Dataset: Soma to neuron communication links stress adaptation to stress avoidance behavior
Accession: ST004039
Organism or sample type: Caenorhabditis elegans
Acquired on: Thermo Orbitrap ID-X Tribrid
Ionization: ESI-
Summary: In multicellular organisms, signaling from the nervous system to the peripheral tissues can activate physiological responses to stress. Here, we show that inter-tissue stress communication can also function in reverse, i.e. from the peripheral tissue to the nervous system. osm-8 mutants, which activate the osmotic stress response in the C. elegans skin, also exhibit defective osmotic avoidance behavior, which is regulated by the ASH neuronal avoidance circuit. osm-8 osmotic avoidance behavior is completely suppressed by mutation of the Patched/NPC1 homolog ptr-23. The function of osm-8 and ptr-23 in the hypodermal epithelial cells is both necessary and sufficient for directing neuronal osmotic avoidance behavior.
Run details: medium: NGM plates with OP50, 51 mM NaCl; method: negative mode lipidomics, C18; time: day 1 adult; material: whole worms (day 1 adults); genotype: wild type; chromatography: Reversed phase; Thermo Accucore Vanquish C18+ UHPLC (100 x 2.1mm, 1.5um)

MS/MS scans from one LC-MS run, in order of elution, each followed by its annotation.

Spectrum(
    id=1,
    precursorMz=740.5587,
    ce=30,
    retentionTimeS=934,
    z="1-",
    data=[(249.2116,14.4),(277.2169,63.3,"C18H29O2-"),(279.2320,100.0,"C18H31O2-"),(286.2328,16.0),(291.2336,46.9,"C19H31O2-"),(301.2180,20.5,"C20H29O2-"),(305.2473,23.6),(393.1234,13.0),(478.3235,15.9),(740.5630,26.0,"precursor")]
)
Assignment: [M-H]- of PC O-34:3, C42H80NO7P. (p = 0.92)

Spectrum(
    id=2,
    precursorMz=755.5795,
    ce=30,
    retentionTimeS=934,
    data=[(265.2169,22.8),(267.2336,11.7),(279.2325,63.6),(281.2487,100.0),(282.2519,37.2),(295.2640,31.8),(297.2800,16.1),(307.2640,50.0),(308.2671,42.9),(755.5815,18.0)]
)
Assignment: No confident match or formula.

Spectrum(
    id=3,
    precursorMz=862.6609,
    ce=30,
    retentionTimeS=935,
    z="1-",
    data=[(101.0243,32.0,"C4H5O3-"),(113.0248,20.8,"C5H5O3-"),(119.0346,40.9,"C4H7O4-"),(179.0566,18.2,"C6H11O6-"),(309.3185,7.8),(355.3238,8.0),(410.3648,100.0,"C25H48NO3-"),(640.5856,21.1),(802.6410,50.2,"C45H88NO10-"),(803.6481,9.4)]
)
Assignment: C47H92NO12-; most likely C45H89NO10 as [M+CH3COO]-. No structure assigned. (p = 0.96)

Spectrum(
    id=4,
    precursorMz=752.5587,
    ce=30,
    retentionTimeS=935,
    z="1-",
    data=[(281.2485,73.1,"C18H33O2-"),(282.2530,5.1),(293.2499,5.3),(303.2338,5.7,"C20H31O2-"),(304.2355,7.9),(307.2640,100.0,"C20H35O2-"),(308.2681,6.7),(446.3049,5.2,"C23H45NO5P-"),(464.3150,8.4,"C23H47NO6P-"),(490.3320,5.4)]
)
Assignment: C43H79NO7P-; most likely C43H80NO7P as [M-H]-. No structure assigned. Likely class: Glycerophospholipids. (p = 0.99)

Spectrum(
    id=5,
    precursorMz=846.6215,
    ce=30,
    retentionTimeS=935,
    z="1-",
    data=[(168.0430,16.1,"C4H11NO4P-"),(269.2484,100.0,"C17H33O2-"),(281.2484,23.1,"C18H33O2-"),(283.2642,13.6,"C18H35O2-"),(295.2640,100.0,"C19H35O2-"),(296.2670,5.3),(303.2315,9.2),(494.3260,5.3,"C24H49NO7P-"),(772.5874,44.8,"C43H83NO8P-"),(773.6123,38.8)]
)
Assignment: [M+CH3COO]- of PC 17:0_19:1, C44H86NO8P (rule-based lipid annotation).

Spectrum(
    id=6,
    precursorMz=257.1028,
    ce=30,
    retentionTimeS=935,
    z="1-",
    data=[(59.0134,42.2,"C2H3O2-"),(87.0090,57.6,"C3H3O3-"),(153.0921,38.1,"C9H13O2-"),(155.0723,38.9,"C8H11O3-"),(257.1039,100.0,"precursor")]
)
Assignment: Ion formula C12H17O6-; adduct and structure open. (p = 0.98)

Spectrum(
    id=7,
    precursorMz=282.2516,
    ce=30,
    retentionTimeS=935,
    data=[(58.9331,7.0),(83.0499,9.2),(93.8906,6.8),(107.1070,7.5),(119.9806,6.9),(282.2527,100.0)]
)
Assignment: No annotation.

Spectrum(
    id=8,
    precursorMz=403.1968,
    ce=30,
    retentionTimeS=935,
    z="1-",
    data=[(59.0138,100.0,"C2H3O2-"),(87.0087,20.8,"C3H3O3-"),(106.0466,18.3),(113.0600,25.9,"C6H9O2-"),(217.1109,16.0),(239.0735,19.4),(403.1949,28.3,"precursor")]
)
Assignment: Ion formula C19H31O9-; adduct and structure open. (p = 0.96)

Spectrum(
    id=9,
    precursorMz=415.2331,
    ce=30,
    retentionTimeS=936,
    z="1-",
    data=[(59.0137,100.0,"C2H3O2-"),(76.0817,13.8),(87.0082,24.1,"C3H3O3-"),(143.0710,19.7,"C7H11O3-"),(224.2015,15.5),(231.7993,13.2),(309.9002,11.7),(348.7911,13.1)]
)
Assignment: Ion formula C21H35O8-; adduct and structure open. (p = 0.98)

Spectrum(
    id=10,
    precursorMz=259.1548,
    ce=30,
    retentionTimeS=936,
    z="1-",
    data=[(59.0139,68.3,"C2H3O2-"),(87.0087,100.0,"C3H3O3-"),(97.0664,17.8,"C6H9O-"),(99.0450,27.5,"C5H7O2-"),(111.0817,24.9,"C7H11O-"),(143.0717,15.0,"C7H11O3-"),(259.1549,57.8,"precursor")]
)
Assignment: Ion formula C13H23O5-; adduct and structure open. (p = 1.00)

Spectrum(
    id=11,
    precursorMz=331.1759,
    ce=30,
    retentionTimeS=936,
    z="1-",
    data=[(59.0138,100.0,"C2H3O2-"),(87.0087,19.9,"C3H3O3-"),(113.0609,10.8,"C6H9O2-"),(204.8523,7.9),(253.1088,9.0,"C13H17O5-"),(271.1196,17.8),(331.1777,13.6,"precursor")]
)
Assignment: Ion formula C16H27O7-; adduct and structure open. (p = 0.98)

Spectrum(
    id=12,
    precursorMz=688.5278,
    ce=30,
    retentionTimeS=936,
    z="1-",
    data=[(241.2171,100.0,"C15H29O2-"),(242.2206,6.0),(446.3044,4.7,"C23H45NO5P-"),(464.3150,8.7,"C23H47NO6P-"),(688.5294,9.0,"precursor")]
)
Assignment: Ion formula C38H75NO7P-; adduct and structure open. Likely class: Glycerophospholipids. (p = 0.99)

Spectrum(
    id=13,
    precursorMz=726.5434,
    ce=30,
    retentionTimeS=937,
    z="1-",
    data=[(267.2328,100.0,"C17H31O2-"),(268.2374,8.3),(279.2327,20.5,"C18H31O2-"),(280.2364,22.7),(281.2483,96.4,"C18H33O2-"),(282.2525,5.9),(307.2639,12.2,"C20H35O2-"),(446.3048,4.9,"C23H45NO5P-"),(464.3167,7.3),(478.3326,6.8)]
)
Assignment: C41H77NO7P-; most likely C41H78NO7P as [M-H]-. No structure assigned. Likely class: Glycerophospholipids. (p = 0.99)

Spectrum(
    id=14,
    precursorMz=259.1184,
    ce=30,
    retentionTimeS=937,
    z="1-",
    data=[(57.0348,22.1,"C3H5O-"),(59.0139,47.0,"C2H3O2-"),(73.0293,21.8,"C3H5O2-"),(87.0087,89.2,"C3H3O3-"),(99.0452,16.8,"C5H7O2-"),(111.0810,19.2,"C7H11O-"),(259.1188,100.0,"precursor")]
)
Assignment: Ion formula C12H19O6-; adduct and structure open. Possibly formed in the source. (p = 1.00)

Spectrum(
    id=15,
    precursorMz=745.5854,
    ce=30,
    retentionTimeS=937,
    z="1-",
    data=[(78.9588,19.0,"O3P-"),(140.0116,82.8,"C2H7NO4P-"),(269.2481,5.3,"C17H33O2-"),(270.2518,4.3),(281.2490,4.4,"C18H33O2-"),(282.2516,3.1),(295.2642,13.6,"C19H35O2-"),(296.2677,10.6),(745.5858,100.0,"precursor")]
)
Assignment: [M-H]- of PE-Cer 39:1;O3, C41H83N2O7P. (p = 0.95)

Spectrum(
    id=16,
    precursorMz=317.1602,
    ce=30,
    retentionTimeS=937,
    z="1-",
    data=[(57.0346,25.3,"C3H5O-"),(59.0138,100.0,"C2H3O2-"),(87.0090,43.8,"C3H3O3-"),(94.9189,11.5),(95.0499,18.8,"C6H7O-"),(99.0449,64.6,"C5H7O2-"),(100.0904,11.3),(257.1376,15.3),(317.1602,37.1,"precursor")]
)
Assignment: Ion formula C15H25O7-; adduct and structure open. (p = 0.92)

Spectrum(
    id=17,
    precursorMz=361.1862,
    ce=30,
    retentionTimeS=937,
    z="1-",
    data=[(57.0346,17.5,"C3H5O-"),(59.0139,100.0,"C2H3O2-"),(97.0656,23.3,"C6H9O-"),(100.9047,16.7),(108.9412,18.1),(113.0607,22.8,"C6H9O2-"),(221.0775,19.5)]
)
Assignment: Ion formula C17H29O8-; adduct and structure open. (p = 0.99)

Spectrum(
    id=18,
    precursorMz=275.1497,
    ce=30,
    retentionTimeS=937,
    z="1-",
    data=[(59.0136,63.8,"C2H3O2-"),(87.0087,40.8,"C3H3O3-"),(99.0449,35.8,"C5H7O2-"),(104.1298,26.3),(143.0716,37.7,"C7H11O3-"),(221.1957,26.0),(275.1513,100.0,"precursor")]
)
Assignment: Ion formula C13H23O6-; adduct and structure open. (p = 0.99)

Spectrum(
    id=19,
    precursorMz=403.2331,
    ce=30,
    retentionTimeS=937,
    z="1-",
    data=[(59.0105,18.7),(59.0137,100.0,"C2H3O2-"),(88.9100,14.6),(97.0658,22.7,"C6H9O-"),(99.0456,13.2,"C5H7O2-"),(113.0611,20.6,"C6H9O2-"),(121.0220,13.4),(374.8123,13.5)]
)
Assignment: Ion formula C20H35O8-; adduct and structure open. (p = 0.91)

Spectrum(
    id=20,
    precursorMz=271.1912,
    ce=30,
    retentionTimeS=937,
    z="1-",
    data=[(59.0138,43.8,"C2H3O2-"),(87.0087,78.4,"C3H3O3-"),(183.1024,39.1,"C10H15O3-"),(271.1908,100.0,"precursor")]
)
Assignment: Ion formula C15H27O4-; adduct and structure open. (p = 0.99)

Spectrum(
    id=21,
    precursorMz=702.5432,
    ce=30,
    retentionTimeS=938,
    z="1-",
    data=[(253.2171,10.5,"C16H29O2-"),(267.2329,100.0,"C17H31O2-"),(268.2362,5.5),(434.3039,3.9),(452.3144,8.3,"C22H47NO6P-"),(702.5441,16.7,"precursor")]
)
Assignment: Ion formula C39H77NO7P-; adduct and structure open. Likely class: Glycerophospholipids. (p = 0.99)

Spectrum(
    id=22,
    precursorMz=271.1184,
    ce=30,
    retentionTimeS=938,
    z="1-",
    data=[(59.0138,66.2,"C2H3O2-"),(73.0298,33.0,"C3H5O2-"),(87.0089,27.6,"C3H3O3-"),(109.0662,23.6,"C7H9O-"),(110.0046,22.6),(111.0436,20.7),(213.1505,35.8),(271.1195,100.0,"precursor")]
)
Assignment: Ion formula C13H19O6-; adduct and structure open. (p = 0.93)

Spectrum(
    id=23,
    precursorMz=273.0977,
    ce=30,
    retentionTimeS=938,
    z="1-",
    data=[(57.0345,30.4,"C3H5O-"),(58.8989,19.6),(59.0138,100.0,"C2H3O2-"),(69.8842,16.8),(71.0773,19.1),(87.0088,66.2,"C3H3O3-"),(106.9034,20.5),(169.0868,25.2,"C9H13O3-"),(213.0763,95.5,"C10H13O5-"),(273.0986,66.4,"precursor")]
)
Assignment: Ion formula C12H17O7-; adduct and structure open. (p = 0.99)

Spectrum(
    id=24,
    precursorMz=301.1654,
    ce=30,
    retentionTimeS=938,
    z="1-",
    data=[(59.0137,100.0,"C2H3O2-"),(87.0086,33.1,"C3H3O3-"),(99.0451,24.7,"C5H7O2-"),(244.0884,18.3),(301.1669,30.7,"precursor")]
)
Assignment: Ion formula C15H25O6-; adduct and structure open. (p = 0.99)

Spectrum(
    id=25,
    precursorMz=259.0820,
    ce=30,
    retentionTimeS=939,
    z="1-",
    data=[(57.0345,20.6,"C3H5O-"),(59.0139,51.6,"C2H3O2-"),(87.0083,100.0,"C3H3O3-"),(99.0451,20.6,"C5H7O2-"),(100.0785,14.5),(111.0813,22.5,"C7H11O-"),(143.0714,21.2,"C7H11O3-"),(259.0847,25.4,"precursor")]
)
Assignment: Ion formula C11H15O7-; adduct and structure open. (p = 0.99)

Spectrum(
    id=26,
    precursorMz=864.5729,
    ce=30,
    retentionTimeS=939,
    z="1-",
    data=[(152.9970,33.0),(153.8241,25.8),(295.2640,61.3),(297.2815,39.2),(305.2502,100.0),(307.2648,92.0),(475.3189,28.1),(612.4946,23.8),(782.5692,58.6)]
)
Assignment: Not annotated.

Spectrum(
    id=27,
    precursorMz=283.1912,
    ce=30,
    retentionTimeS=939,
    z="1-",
    data=[(59.0140,40.7,"C2H3O2-"),(83.0501,55.9,"C5H7O-"),(225.8724,35.5),(239.2014,44.8,"C15H27O2-"),(283.1948,100.0)]
)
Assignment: Ion formula C16H27O4-; adduct and structure open. (p = 0.94)

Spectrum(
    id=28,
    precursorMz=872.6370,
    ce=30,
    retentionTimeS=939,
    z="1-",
    data=[(168.0430,3.4),(281.2485,13.3,"C18H33O2-"),(283.2642,6.7,"C18H35O2-"),(295.2642,100.0,"C19H35O2-"),(296.2676,7.2),(307.2641,15.0,"C20H35O2-"),(309.2797,8.5,"C20H37O2-"),(520.3411,4.0,"C26H51NO7P-"),(798.6016,26.7,"C45H85NO8P-"),(799.6068,5.4)]
)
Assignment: Lipid: PC 19:1_19:1 (C46H88NO8P, [M+CH3COO]-). Double-bond positions are not determined.

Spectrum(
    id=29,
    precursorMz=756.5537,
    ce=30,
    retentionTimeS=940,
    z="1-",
    data=[(140.0122,6.4,"C2H7NO4P-"),(251.2023,8.7,"C16H27O2-"),(267.2334,28.3,"C17H31O2-"),(279.2330,24.5,"C18H31O2-"),(280.2367,14.3),(281.2485,100.0,"C18H33O2-"),(282.2527,6.9),(295.2640,56.9,"C19H35O2-"),(309.2803,9.4,"C20H37O2-"),(756.5578,20.5,"precursor")]
)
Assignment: Fragments are those of a phosphatidylethanolamine. Mass fits PE 18:1_19:1, C42H80NO8P, as [M-H]-.

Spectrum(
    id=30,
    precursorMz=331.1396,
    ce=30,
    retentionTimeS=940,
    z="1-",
    data=[(59.0138,100.0,"C2H3O2-"),(87.0091,10.9,"C3H3O3-"),(113.0608,8.1,"C6H9O2-"),(187.0035,6.8),(245.0524,6.9),(271.1199,13.6),(302.7708,7.4),(302.8211,6.4)]
)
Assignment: Ion formula C15H23O8-; adduct and structure open. (p = 0.99)

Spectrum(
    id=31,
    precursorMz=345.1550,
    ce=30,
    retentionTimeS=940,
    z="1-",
    data=[(57.0346,18.1,"C3H5O-"),(59.0138,100.0,"C2H3O2-"),(63.9977,14.1),(68.8796,12.7),(87.0088,12.5,"C3H3O3-"),(97.0661,14.7,"C6H9O-"),(113.0614,15.0,"C6H9O2-"),(121.1152,13.6),(345.1558,28.8,"precursor")]
)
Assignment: Ion formula C16H25O8-; adduct and structure open. (p = 0.97)

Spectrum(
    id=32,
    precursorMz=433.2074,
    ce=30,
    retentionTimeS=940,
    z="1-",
    data=[(59.0138,100.0,"C2H3O2-"),(73.0129,16.5),(87.0097,19.3,"C3H3O3-"),(99.0452,16.7,"C5H7O2-"),(199.0352,17.3),(244.9765,46.7)]
)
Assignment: Ion formula C20H33O10-; adduct and structure open. This ion alone may not settle the call. (p = 0.96)

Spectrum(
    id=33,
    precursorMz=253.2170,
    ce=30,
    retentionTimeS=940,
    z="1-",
    data=[(54.9322,9.3),(87.8842,13.2),(209.1549,55.3,"C13H21O2-"),(253.2171,100.0,"precursor")]
)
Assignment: Ion formula C16H29O2-; adduct and structure open. Possibly formed in the source. (p = 1.00)

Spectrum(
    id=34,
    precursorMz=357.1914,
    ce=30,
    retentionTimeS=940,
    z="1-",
    data=[(59.0139,100.0,"C2H3O2-"),(87.0089,57.2,"C3H3O3-"),(213.1142,36.7),(240.7749,34.2),(357.1894,47.4,"precursor")]
)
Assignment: Ion formula C18H29O7-; adduct and structure open. (p = 0.99)

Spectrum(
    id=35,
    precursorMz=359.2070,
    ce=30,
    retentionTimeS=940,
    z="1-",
    data=[(57.0343,12.6,"C3H5O-"),(59.0138,100.0,"C2H3O2-"),(97.0664,11.4,"C6H9O-"),(99.0452,17.4,"C5H7O2-"),(104.0430,11.6),(104.9468,13.2),(287.1481,12.1),(299.1484,12.0)]
)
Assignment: Ion formula C18H31O7-; adduct and structure open. (p = 0.90)

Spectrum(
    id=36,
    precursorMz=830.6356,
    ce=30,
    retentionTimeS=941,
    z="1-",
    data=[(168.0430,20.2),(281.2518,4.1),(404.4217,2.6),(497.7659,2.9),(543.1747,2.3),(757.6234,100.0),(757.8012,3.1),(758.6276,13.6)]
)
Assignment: No annotation.

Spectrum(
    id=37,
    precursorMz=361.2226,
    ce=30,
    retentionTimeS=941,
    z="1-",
    data=[(57.0347,22.4,"C3H5O-"),(59.0138,100.0,"C2H3O2-"),(73.0294,21.7,"C3H5O2-"),(87.0087,22.0,"C3H3O3-"),(174.2028,18.2),(293.6992,20.1)]
)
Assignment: Ion formula C18H33O7-; adduct and structure open. (p = 0.98)

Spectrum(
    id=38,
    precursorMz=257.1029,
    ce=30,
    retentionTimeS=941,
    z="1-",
    data=[(57.0346,37.4,"C3H5O-"),(59.0139,46.0,"C2H3O2-"),(73.0305,36.2),(87.0084,80.2,"C3H3O3-"),(153.0923,72.9,"C9H13O2-"),(197.0832,36.4),(257.1029,100.0,"precursor")]
)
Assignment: Ion formula C12H17O6-; adduct and structure open. (p = 0.99)
